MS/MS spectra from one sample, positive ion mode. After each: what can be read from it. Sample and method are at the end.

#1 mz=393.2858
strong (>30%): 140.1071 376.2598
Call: Formula only (level 4): C21H36N4O3, [M+H]+. Retention time: 8.9 min.
Fragment ions: m/z 140.1071 C8H14NO+; m/z 376.2598 C21H34N3O3+ loss of NH3

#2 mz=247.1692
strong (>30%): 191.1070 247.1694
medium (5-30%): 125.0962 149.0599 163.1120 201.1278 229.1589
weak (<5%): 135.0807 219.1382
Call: The ion is C16H23O2+. Estimated probability 1.00. Retention time: 9.1 min.
Fragment ions: m/z 125.0962 C8H13O+; m/z 135.0807 C9H11O+; m/z 149.0599 C9H9O2+ loss of C7H14; m/z 163.1120 C11H15O+ loss of C5H8O; m/z 191.1070 C12H15O2+ loss of C4H8; m/z 201.1278 C14H17O+ loss of C2H6O; m/z 219.1382 C14H19O2+ loss of C2H4; m/z 229.1589 C16H21O+ loss of H2O; m/z 247.1694 C16H23O2+ (precursor)

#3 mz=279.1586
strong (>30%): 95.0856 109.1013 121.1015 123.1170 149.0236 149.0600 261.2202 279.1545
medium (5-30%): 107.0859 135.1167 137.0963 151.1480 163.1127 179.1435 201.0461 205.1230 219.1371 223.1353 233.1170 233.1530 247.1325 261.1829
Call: Likely formula C16H22O4 ([M+H]+, ion C16H23O4+). Estimated probability 0.99. Retention time: 9.4 min.
Fragment ions: m/z 95.0856 C7H11+; m/z 107.0859 C8H11+; m/z 109.1013 C8H13+; m/z 121.1015 C9H13+; m/z 123.1170 C9H15+; m/z 135.1167 C10H15+; m/z 137.0963 C9H13O+; m/z 149.0236 C8H5O3+; m/z 149.0600 C9H9O2+; m/z 151.1480 C11H19+; m/z 163.1127 C11H15O+; m/z 179.1435 C12H19O+; m/z 205.1230 C13H17O2+ loss of C3H6O2; m/z 219.1371 C14H19O2+ loss of C2H4O2; m/z 233.1170 C14H17O3+ loss of C2H6O; m/z 233.1530 C15H21O2+ loss of CH2O2; m/z 247.1325 C15H19O3+ loss of CH4O
Ranked candidates for C16H22O4 [M+H]+: 15% Dibutyl phthalate, CCCCOC(=O)c1ccccc1C(=O)OCCCC; 85% not listed

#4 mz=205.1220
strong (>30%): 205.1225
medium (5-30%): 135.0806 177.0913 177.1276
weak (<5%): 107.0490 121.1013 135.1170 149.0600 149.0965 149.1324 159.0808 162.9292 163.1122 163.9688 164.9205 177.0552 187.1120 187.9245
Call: The ion is C13H17O2+. Estimated probability 0.99. Retention time: 9.4 min.
Fragment ions: m/z 107.0490 C7H7O+ loss of C6H10O; m/z 121.1013 C9H13+ loss of C4H4O2; m/z 135.0806 C9H11O+ loss of C4H6O; m/z 135.1170 C10H15+ loss of C3H2O2; m/z 149.0600 C9H9O2+ loss of C4H8; m/z 149.0965 C10H13O+ loss of C3H4O; m/z 149.1324 C11H17+ loss of C2O2; m/z 159.0808 C11H11O+ loss of C2H6O; m/z 163.1122 C11H15O+ loss of C2H2O; m/z 177.0913 C11H13O2+ loss of C2H4; m/z 177.1276 C12H17O+ loss of CO; m/z 187.1120 C13H15O+ loss of H2O; m/z 205.1225 C13H17O2+ (precursor)

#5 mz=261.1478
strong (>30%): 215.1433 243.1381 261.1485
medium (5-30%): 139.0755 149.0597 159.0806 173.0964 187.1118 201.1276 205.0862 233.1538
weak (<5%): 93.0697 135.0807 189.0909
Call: Level 3: related to the [M+H-H2O]+ ion of parthenolide, C=C1C(=O)OC2C1CCC(C)=CCCC1(C)OC21, with +CH2O (+30.0106 Da). Ion formula C16H21O3+. The formula is firmer than the structure. Retention time: 9.6 min.
Fragment ions: m/z 93.0697 C7H9+; m/z 135.0807 C9H11O+; m/z 149.0597 C9H9O2+; m/z 159.0806 C11H11O+; m/z 173.0964 C12H13O+ loss of C4H8O2; m/z 187.1118 C13H15O+ loss of C3H6O2; m/z 189.0909 C12H13O2+ loss of C4H8O; m/z 201.1276 C14H17O+ loss of C2H4O2; m/z 205.0862 C12H13O3+ loss of C4H8; m/z 215.1433 C15H19O+ loss of CH2O2; m/z 233.1538 C15H21O2+ loss of CO; m/z 243.1381 C16H19O2+ loss of H2O; m/z 261.1485 C16H21O3+ (precursor)

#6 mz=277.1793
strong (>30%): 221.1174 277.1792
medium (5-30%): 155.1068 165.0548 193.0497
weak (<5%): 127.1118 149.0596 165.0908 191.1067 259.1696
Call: The ion is C17H25O3+. Estimated probability 1.00. Retention time: 9.8 min.
Fragment ions: m/z 127.1118 C8H15O+; m/z 149.0596 C9H9O2+; m/z 155.1068 C9H15O2+; m/z 165.0548 C9H9O3+; m/z 165.0908 C10H13O2+; m/z 191.1067 C12H15O2+ loss of C5H10O; m/z 221.1174 C13H17O3+ loss of C4H8; m/z 259.1696 C17H23O2+ loss of H2O; m/z 277.1792 C17H25O3+ (precursor)

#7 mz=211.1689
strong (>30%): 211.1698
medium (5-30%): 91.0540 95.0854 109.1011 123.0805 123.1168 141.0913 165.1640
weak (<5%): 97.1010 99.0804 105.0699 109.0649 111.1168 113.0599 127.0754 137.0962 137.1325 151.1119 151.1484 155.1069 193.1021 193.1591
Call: Likely formula C13H22O2 ([M+H]+, ion C13H23O2+). Estimated probability 0.97. Retention time: 10.3 min.
Fragment ions: m/z 91.0540 C7H7+; m/z 95.0854 C7H11+; m/z 97.1010 C7H13+; m/z 99.0804 C6H11O+; m/z 105.0699 C8H9+; m/z 109.0649 C7H9O+; m/z 109.1011 C8H13+; m/z 111.1168 C8H15+; m/z 113.0599 C6H9O2+ loss of C7H14; m/z 123.0805 C8H11O+ loss of C5H12O; m/z 123.1168 C9H15+ loss of C4H8O2; m/z 127.0754 C7H11O2+ loss of C6H12; m/z 137.0962 C9H13O+ loss of C4H10O; m/z 137.1325 C10H17+ loss of C3H6O2; m/z 141.0913 C8H13O2+ loss of C5H10; m/z 151.1119 C10H15O+ loss of C3H8O; m/z 151.1484 C11H19+ loss of C2H4O2; m/z 155.1069 C9H15O2+ loss of C4H8; m/z 165.1640 C12H21+ loss of CH2O2; m/z 193.1591 C13H21O+ loss of H2O; m/z 211.1698 C13H23O2+ (precursor)
Ranked candidates for C13H22O2 [M+H]+: 18% 2-heptyl-3,4-dimethyl-2H-furan-5-one, CCCCCCCC1OC(=O)C(C)=C1C; 7% 5-methyl-3-(5-methylheptyl)furan-2(5H)-one, CCC(C)CCCCC1=CC(C)OC1=O; 75% not listed

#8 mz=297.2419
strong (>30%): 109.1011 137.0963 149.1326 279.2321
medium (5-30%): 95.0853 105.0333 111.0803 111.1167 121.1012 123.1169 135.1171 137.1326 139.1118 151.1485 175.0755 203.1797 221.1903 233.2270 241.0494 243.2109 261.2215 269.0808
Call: The ion is C18H33O3+. Estimated probability 1.00. Retention time: 10.3 min.
Fragment ions: m/z 95.0853 C7H11+; m/z 105.0333 C7H5O+; m/z 109.1011 C8H13+; m/z 111.0803 C7H11O+; m/z 111.1167 C8H15+; m/z 121.1012 C9H13+; m/z 123.1169 C9H15+; m/z 135.1171 C10H15+; m/z 137.0963 C9H13O+; m/z 137.1326 C10H17+; m/z 139.1118 C9H15O+; m/z 149.1326 C11H17+; m/z 151.1485 C11H19+; m/z 203.1797 C15H23+ loss of C3H10O3; m/z 221.1903 C15H25O+ loss of C3H8O2; m/z 233.2270 C17H29+ loss of CH2O2 + H2O; m/z 243.2109 C18H27+ loss of 3 H2O; m/z 261.2215 C18H29O+ loss of 2 H2O; m/z 279.2321 C18H31O2+ loss of H2O

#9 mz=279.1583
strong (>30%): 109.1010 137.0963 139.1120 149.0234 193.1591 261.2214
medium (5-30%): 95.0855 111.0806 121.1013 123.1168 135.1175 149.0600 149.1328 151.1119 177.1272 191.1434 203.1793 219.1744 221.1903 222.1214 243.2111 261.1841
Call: Likely formula C16H22O4 ([M+H]+, ion C16H23O4+). Class: Benzene and substituted derivatives. Estimated probability 0.93. Retention time: 10.4 min.
Fragment ions: m/z 95.0855 C7H11+; m/z 109.1010 C8H13+; m/z 111.0806 C7H11O+; m/z 121.1013 C9H13+; m/z 123.1168 C9H15+; m/z 135.1175 C10H15+; m/z 137.0963 C9H13O+; m/z 139.1120 C9H15O+; m/z 149.0234 C8H5O3+; m/z 149.0600 C9H9O2+; m/z 149.1328 C11H17+; m/z 151.1119 C10H15O+; m/z 177.1272 C12H17O+; m/z 191.1434 C13H19O+ loss of C3H4O3; m/z 193.1591 C13H21O+ loss of C3H2O3
Ranked candidates for C16H22O4 [M+H]+: 19% Dibutyl phthalate, CCCCOC(=O)c1ccccc1C(=O)OCCCC; 12% Diisobutyl phthalate, CC(C)COC(=O)c1ccccc1C(=O)OCC(C)C; 69% not listed

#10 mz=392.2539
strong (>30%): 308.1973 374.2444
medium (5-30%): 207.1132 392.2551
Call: The ion is C21H34N3O4+. Class: Benzene and substituted derivatives. Estimated probability 1.00. Retention time: 10.7 min.
Fragment ions: m/z 207.1132 C11H15N2O2+; m/z 308.1973 C16H26N3O3+ loss of C5H8O; m/z 374.2444 C21H32N3O3+ loss of H2O; m/z 392.2551 C21H34N3O4+ (precursor)

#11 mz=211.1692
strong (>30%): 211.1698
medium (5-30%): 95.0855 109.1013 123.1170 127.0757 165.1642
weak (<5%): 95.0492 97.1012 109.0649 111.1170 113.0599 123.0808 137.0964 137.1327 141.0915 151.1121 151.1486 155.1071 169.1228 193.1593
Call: Likely formula C13H22O2 ([M+H]+, ion C13H23O2+). Estimated probability 0.99. Retention time: 11.3 min.
Fragment ions: m/z 95.0492 C6H7O+; m/z 95.0855 C7H11+; m/z 97.1012 C7H13+; m/z 109.0649 C7H9O+; m/z 109.1013 C8H13+; m/z 111.1170 C8H15+; m/z 113.0599 C6H9O2+ loss of C7H14; m/z 123.0808 C8H11O+ loss of C5H12O; m/z 123.1170 C9H15+ loss of C4H8O2; m/z 127.0757 C7H11O2+ loss of C6H12; m/z 137.0964 C9H13O+ loss of C4H10O; m/z 137.1327 C10H17+ loss of C3H6O2; m/z 141.0915 C8H13O2+ loss of C5H10; m/z 151.1121 C10H15O+ loss of C3H8O; m/z 151.1486 C11H19+ loss of C2H4O2; m/z 155.1071 C9H15O2+ loss of C4H8; m/z 165.1642 C12H21+ loss of CH2O2; m/z 169.1228 C10H17O2+ loss of C3H6; m/z 193.1593 C13H21O+ loss of H2O; m/z 211.1698 C13H23O2+ (precursor)
Ranked candidates for C13H22O2 [M+H]+: 17% 2-heptyl-3,4-dimethyl-2H-furan-5-one, CCCCCCCC1OC(=O)C(C)=C1C; 4% 5-methyl-3-(5-methylheptyl)furan-2(5H)-one, CCC(C)CCCCC1=CC(C)OC1=O; 3% 3-nonylideneoxolan-2-one, CCCCCCCCC=C1CCOC1=O; 76% not listed

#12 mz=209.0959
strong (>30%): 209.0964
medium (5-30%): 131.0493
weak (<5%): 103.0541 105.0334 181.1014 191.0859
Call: [M+H]+, C15H12O, O=C(C=Cc1ccccc1)c1ccccc1, Chalcone [level 2]. Class: Phenylpropanoids and polyketides / Linear 1,3-diarylpropanoids. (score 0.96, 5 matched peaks). Retention time: 11.4 min.
Fragment ions: m/z 103.0541 C8H7+ (*C=Cc1ccccc1); m/z 105.0334 C7H5O+ benzoyl; m/z 131.0493 C9H7O+ loss of C6H6; m/z 181.1014 C14H13+ loss of CO; m/z 191.0859 C15H11+ loss of H2O; m/z 209.0964 C15H13O+ (precursor)

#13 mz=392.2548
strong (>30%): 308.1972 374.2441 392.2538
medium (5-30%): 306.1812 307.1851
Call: Likely formula C21H33N3O4 ([M+H]+, ion C21H34N3O4+). Class: Benzene and substituted derivatives. Estimated probability 0.98. Retention time: 11.7 min.
Fragment ions: m/z 306.1812 C16H24N3O3+ loss of C5H10O; m/z 308.1972 C16H26N3O3+ loss of C5H8O; m/z 374.2441 C21H32N3O3+ loss of H2O; m/z 392.2538 C21H34N3O4+ (precursor)
Ranked candidates for C21H33N3O4 [M+H]+: 4% CC(C)(C)C(=O)Nc1cc(NC(=O)C(C)(C)C)c(O)c(NC(=O)C(C)(C)C)c1 (in silico); 4% CC(C)CC(=O)Nc1cc(NC(=O)CC(C)C)c(O)c(NC(=O)CC(C)C)c1 (in silico); 3% CCCCC(=O)Nc1cc(NC(=O)CCCC)c(O)c(NC(=O)CCCC)c1 (in silico); 89% not listed

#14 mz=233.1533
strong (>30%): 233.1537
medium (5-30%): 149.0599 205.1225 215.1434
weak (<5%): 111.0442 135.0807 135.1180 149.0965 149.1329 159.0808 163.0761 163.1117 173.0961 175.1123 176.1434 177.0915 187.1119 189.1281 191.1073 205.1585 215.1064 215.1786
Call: The ion is C15H21O2+. Estimated probability 1.00. Retention time: 11.8 min.
Fragment ions: m/z 111.0442 C6H7O2+; m/z 135.0807 C9H11O+ loss of C6H10O; m/z 149.0599 C9H9O2+ loss of C6H12; m/z 149.0965 C10H13O+ loss of C5H8O; m/z 149.1329 C11H17+ loss of C4H4O2; m/z 159.0808 C11H11O+ loss of C4H10O; m/z 163.0761 C10H11O2+ loss of C5H10; m/z 163.1117 C11H15O+ loss of C4H6O; m/z 173.0961 C12H13O+ loss of C3H8O; m/z 175.1123 C12H15O+ loss of C3H6O; m/z 177.0915 C11H13O2+ loss of C4H8; m/z 187.1119 C13H15O+ loss of C2H6O; m/z 189.1281 C13H17O+ loss of C2H4O; m/z 191.1073 C12H15O2+ loss of C3H6; m/z 205.1225 C13H17O2+ loss of C2H4; m/z 205.1585 C14H21O+ loss of CO; m/z 215.1434 C15H19O+ loss of H2O; m/z 233.1537 C15H21O2+ (precursor)

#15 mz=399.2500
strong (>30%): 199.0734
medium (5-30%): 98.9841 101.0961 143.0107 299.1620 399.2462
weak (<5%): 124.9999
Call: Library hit: Tri(butoxyethyl)phosphate; C18H39O7P; [M+H]+; C(CCC)OCCOP(=O)(OCCOCCCC)OCCOCCCC. A positional isomer or stereoisomer could give the same spectrum. Class: Organic phosphoric acids and derivatives. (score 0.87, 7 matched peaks). Retention time: 12.2 min.
Fragment ions: m/z 98.9841 H4O4P+; m/z 101.0961 C6H13O+ (*CCOCCCC); m/z 124.9999 C2H6O4P+; m/z 143.0107 C2H8O5P+; m/z 199.0734 C6H16O5P+; m/z 299.1620 C12H28O6P+ (*OP(=O)(OCCOCCCC)OCCOCCCC); m/z 399.2462 C18H40O7P+ (precursor)

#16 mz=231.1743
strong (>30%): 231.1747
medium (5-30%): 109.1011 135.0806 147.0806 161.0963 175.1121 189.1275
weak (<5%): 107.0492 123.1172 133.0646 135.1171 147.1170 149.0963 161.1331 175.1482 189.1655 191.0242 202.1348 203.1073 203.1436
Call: The ion is C16H23O+. Estimated probability 0.99. Retention time: 12.7 min.
Fragment ions: m/z 107.0492 C7H7O+; m/z 109.1011 C8H13+; m/z 123.1172 C9H15+; m/z 133.0646 C9H9O+ loss of C7H14; m/z 135.0806 C9H11O+ loss of C7H12; m/z 135.1171 C10H15+ loss of C6H8O; m/z 147.0806 C10H11O+ loss of C6H12; m/z 147.1170 C11H15+ loss of C5H8O; m/z 149.0963 C10H13O+ loss of C6H10; m/z 161.0963 C11H13O+ loss of C5H10; m/z 161.1331 C12H17+ loss of C4H6O; m/z 175.1121 C12H15O+ loss of C4H8; m/z 175.1482 C13H19+ loss of C3H4O; m/z 189.1275 C13H17O+ loss of C3H6; m/z 203.1436 C14H19O+ loss of C2H4; m/z 231.1747 C16H23O+ (precursor)

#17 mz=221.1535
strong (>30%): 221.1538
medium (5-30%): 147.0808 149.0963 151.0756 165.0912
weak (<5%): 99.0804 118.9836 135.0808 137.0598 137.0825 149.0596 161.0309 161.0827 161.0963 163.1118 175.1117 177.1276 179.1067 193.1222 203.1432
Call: The ion is C14H21O2+. Estimated probability 1.00. Retention time: 12.7 min.
Fragment ions: m/z 99.0804 C6H11O+; m/z 135.0808 C9H11O+ loss of C5H10O; m/z 137.0598 C8H9O2+ loss of C6H12; m/z 147.0808 C10H11O+ loss of C4H10O; m/z 149.0596 C9H9O2+ loss of C5H12; m/z 149.0963 C10H13O+ loss of C4H8O; m/z 151.0756 C9H11O2+ loss of C5H10; m/z 161.0963 C11H13O+ loss of C3H8O; m/z 163.1118 C11H15O+ loss of C3H6O; m/z 165.0912 C10H13O2+ loss of C4H8; m/z 175.1117 C12H15O+ loss of C2H6O; m/z 177.1276 C12H17O+ loss of C2H4O; m/z 179.1067 C11H15O2+ loss of C3H6; m/z 193.1222 C12H17O2+ loss of C2H4; m/z 203.1432 C14H19O+ loss of H2O; m/z 221.1538 C14H21O2+ (precursor)

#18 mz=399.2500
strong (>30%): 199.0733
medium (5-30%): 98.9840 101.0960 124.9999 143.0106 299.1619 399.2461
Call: Tri(butoxyethyl)phosphate, C18H39O7P, [M+H]+, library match (level 2). SMILES CCCCOCCOP(=O)(OCCOCCCC)OCCOCCCC. Belongs to Organic phosphoric acids and derivatives. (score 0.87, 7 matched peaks). Retention time: 13.2 min.
Fragment ions: m/z 98.9840 H4O4P+; m/z 101.0960 C6H13O+ (*CCOCCCC); m/z 124.9999 C2H6O4P+; m/z 143.0106 C2H8O5P+; m/z 199.0733 C6H16O5P+; m/z 299.1619 C12H28O6P+ (*OP(=O)(OCCOCCCC)OCCOCCCC)

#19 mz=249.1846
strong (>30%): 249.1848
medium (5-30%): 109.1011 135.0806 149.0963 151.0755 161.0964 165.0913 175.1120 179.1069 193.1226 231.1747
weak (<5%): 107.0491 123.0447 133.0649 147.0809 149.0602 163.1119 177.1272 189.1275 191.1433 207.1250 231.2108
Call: Likely formula C16H24O2 ([M+H]+, ion C16H25O2+). Estimated probability 0.97. Retention time: 14.1 min.
Fragment ions: m/z 107.0491 C7H7O+; m/z 109.1011 C8H13+; m/z 123.0447 C7H7O2+; m/z 133.0649 C9H9O+; m/z 135.0806 C9H11O+; m/z 147.0809 C10H11O+; m/z 149.0602 C9H9O2+; m/z 149.0963 C10H13O+; m/z 151.0755 C9H11O2+ loss of C7H14; m/z 161.0964 C11H13O+ loss of C5H12O; m/z 163.1119 C11H15O+ loss of C5H10O; m/z 165.0913 C10H13O2+ loss of C6H12; m/z 175.1120 C12H15O+ loss of C4H10O; m/z 177.1272 C12H17O+ loss of C4H8O; m/z 179.1069 C11H15O2+ loss of C5H10; m/z 189.1275 C13H17O+ loss of C3H8O; m/z 191.1433 C13H19O+ loss of C3H6O; m/z 193.1226 C12H17O2+ loss of C4H8; m/z 231.1747 C16H23O+ loss of H2O; m/z 249.1848 C16H25O2+ (precursor)

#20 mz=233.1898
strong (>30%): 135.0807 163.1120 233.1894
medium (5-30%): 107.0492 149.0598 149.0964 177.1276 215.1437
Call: The ion is C16H25O+. Estimated probability 1.00. Retention time: 14.4 min.
Fragment ions: m/z 107.0492 C7H7O+; m/z 135.0807 C9H11O+ loss of C7H14; m/z 149.0964 C10H13O+ loss of C6H12; m/z 163.1120 C11H15O+ loss of C5H10; m/z 177.1276 C12H17O+ loss of C4H8; m/z 233.1894 C16H25O+ (precursor)
Ranked candidates for C16H24O [M+H]+: 6% 6-ethoxy-1,1,4,4-tetramethyl-2,3-dihydronaphthalene, CCOc1ccc2c(c1)C(C)(C)CCC2(C)C; 5% 3-ethyl-5,5,8,8-tetramethyl-6,7-dihydronaphthalen-2-ol, CCc1cc2c(cc1O)C(C)(C)CCC2(C)C; 89% not listed

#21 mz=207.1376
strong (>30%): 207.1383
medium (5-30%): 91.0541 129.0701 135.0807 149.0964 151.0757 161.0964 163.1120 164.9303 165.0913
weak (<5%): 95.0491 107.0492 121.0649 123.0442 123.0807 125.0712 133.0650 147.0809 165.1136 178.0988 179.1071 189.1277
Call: Likely formula C13H18O2 ([M+H]+, ion C13H19O2+). Estimated probability 0.90. Retention time: 14.7 min.
Fragment ions: m/z 91.0541 C7H7+; m/z 95.0491 C6H7O+; m/z 107.0492 C7H7O+; m/z 121.0649 C8H9O+ loss of C5H10O; m/z 123.0442 C7H7O2+ loss of C6H12; m/z 123.0807 C8H11O+ loss of C5H8O; m/z 129.0701 C10H9+ loss of C3H10O2; m/z 133.0650 C9H9O+ loss of C4H10O; m/z 135.0807 C9H11O+ loss of C4H8O; m/z 147.0809 C10H11O+ loss of C3H8O; m/z 149.0964 C10H13O+ loss of C3H6O; m/z 151.0757 C9H11O2+ loss of C4H8; m/z 161.0964 C11H13O+ loss of C2H6O; m/z 163.1120 C11H15O+ loss of C2H4O; m/z 165.0913 C10H13O2+ loss of C3H6; m/z 179.1071 C11H15O2+ loss of C2H4; m/z 189.1277 C13H17O+ loss of H2O; m/z 207.1383 C13H19O2+ (precursor)

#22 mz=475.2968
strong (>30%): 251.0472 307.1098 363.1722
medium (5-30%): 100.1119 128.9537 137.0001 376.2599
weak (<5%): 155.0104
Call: Likely formula C28H43O4P ([M+H]+, ion C28H44O4P+). Class: Organic phosphoric acids and derivatives. Estimated probability 0.95. Retention time: 16.1 min.
Fragment ions: m/z 137.0001 C3H6O4P+; m/z 251.0472 C12H12O4P+; m/z 307.1098 C16H20O4P+; m/z 363.1722 C20H28O4P+
Ranked candidates for C28H43O4P [M+H]+: 34% bis(2,4-ditert-butylphenyl) hydrogen phosphate, CC(C)(C)c1ccc(OP(=O)(O)Oc2ccc(C(C)(C)C)cc2C(C)(C)C)c(C(C)(C)C)c1; 66% not listed

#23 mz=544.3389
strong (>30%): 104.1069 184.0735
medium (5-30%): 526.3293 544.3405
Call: Level 3: LPC 20:4 | C28H50NO7P | [M+H]+. Retention time: 16.1 min.
Fragment ions: m/z 104.1069 C5H14NO+; m/z 184.0735 C5H15NO4P+; m/z 526.3293 C28H49NO6P+ loss of H2O; m/z 544.3405 C28H51NO7P+ (precursor)

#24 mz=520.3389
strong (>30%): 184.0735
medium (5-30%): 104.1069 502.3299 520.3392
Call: lysophosphatidylcholine; LPC 18:2; C26H50NO7P; [M+H]+. Double-bond position and branching are not determined. Retention time: 16.3 min.
Fragment ions: m/z 104.1069 C5H14NO+; m/z 184.0735 C5H15NO4P+; m/z 502.3299 C26H49NO6P+ loss of H2O; m/z 520.3392 C26H51NO7P+ (precursor)

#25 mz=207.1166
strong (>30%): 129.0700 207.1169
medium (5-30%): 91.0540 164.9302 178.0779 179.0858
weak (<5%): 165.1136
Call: The ion is C16H15+. Estimated probability 1.00. Retention time: 16.9 min.
Fragment ions: m/z 91.0540 C7H7+; m/z 129.0700 C10H9+ loss of C6H6; m/z 179.0858 C14H11+ loss of C2H4; m/z 207.1169 C16H15+ (precursor)

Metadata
Organism or sample type: Homo sapiens
Acquired on: LTQ Orbitrap Velos
This injection: material: Calu-3 2B4 cells; treatment: mock infection; method: lipidomics, positive mode; time: 0 hours
Study: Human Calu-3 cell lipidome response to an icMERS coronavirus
